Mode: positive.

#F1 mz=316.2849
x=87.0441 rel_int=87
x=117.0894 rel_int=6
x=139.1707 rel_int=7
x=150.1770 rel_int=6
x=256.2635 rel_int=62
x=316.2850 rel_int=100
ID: Ion formula C18H38NO3+; adduct and structure open. Observed at 527 s.
Peak formulas, by exact mass: m/z 87.0441 C4H7O2+ | m/z 256.2635 C16H34NO+ (loss of C2H4O2) | m/z 316.2850 precursor

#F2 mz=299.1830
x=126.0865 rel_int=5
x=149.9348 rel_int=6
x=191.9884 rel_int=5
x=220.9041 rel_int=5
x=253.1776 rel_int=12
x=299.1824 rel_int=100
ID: Unknown. Observed at 522 s.

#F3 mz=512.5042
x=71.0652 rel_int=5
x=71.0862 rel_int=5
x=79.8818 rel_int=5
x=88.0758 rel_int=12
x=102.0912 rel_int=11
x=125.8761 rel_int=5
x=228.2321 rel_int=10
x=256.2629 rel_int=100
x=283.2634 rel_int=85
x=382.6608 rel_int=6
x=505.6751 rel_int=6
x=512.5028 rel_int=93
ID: Ion formula C32H66NO3+; adduct and structure open. Observed at 427 s.
Peak formulas, by exact mass: m/z 71.0862 C5H11+ | m/z 88.0758 C4H10NO+ | m/z 102.0912 C5H12NO+ | m/z 228.2321 C14H30NO+ | m/z 256.2629 C16H34NO+ | m/z 283.2634 C18H35O2+ | m/z 512.5028 precursor

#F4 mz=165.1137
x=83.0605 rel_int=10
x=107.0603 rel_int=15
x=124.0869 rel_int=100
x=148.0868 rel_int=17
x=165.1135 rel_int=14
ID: Ion formula C8H13N4+; adduct and structure open. Observed at 437 s.
Peak formulas, by exact mass: m/z 83.0605 C4H7N2+ (loss of C4H6N2) | m/z 107.0603 C6H7N2+ (loss of C2H6N2) | m/z 124.0869 C6H10N3+ (loss of C2H3N) | m/z 148.0868 C8H10N3+ (loss of NH3) | m/z 165.1135 precursor

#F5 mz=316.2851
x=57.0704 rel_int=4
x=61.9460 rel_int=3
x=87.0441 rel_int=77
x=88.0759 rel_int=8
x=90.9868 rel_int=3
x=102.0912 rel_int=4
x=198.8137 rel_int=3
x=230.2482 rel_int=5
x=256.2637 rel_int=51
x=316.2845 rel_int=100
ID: C18H38NO3+; most likely C18H37NO3 as [M+H]+. No structure assigned. Observed at 426 s.
Structure candidates for C18H37NO3 [M+H]+, most likely first: 2-[dodecyl(2-hydroxyethyl)amino]ethyl acetate, CCCCCCCCCCCCN(CCO)CCOC(C)=O: 52% | not listed: 48%
Peak formulas, by exact mass: m/z 57.0704 C4H9+ | m/z 87.0441 C4H7O2+ | m/z 88.0759 C4H10NO+ | m/z 102.0912 C5H12NO+ | m/z 230.2482 C14H32NO+ (loss of C4H6O2) | m/z 256.2637 C16H34NO+ (loss of C2H4O2) | m/z 316.2845 precursor

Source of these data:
Instrument: Q Exactive
This injection: extract: methanol-water (1:1); drug class: quinolone; treatment: Ciprofloxacin; method: C18 reverse phase, positive ESI, Q Exactive; material: drug tablet or capsule
Study: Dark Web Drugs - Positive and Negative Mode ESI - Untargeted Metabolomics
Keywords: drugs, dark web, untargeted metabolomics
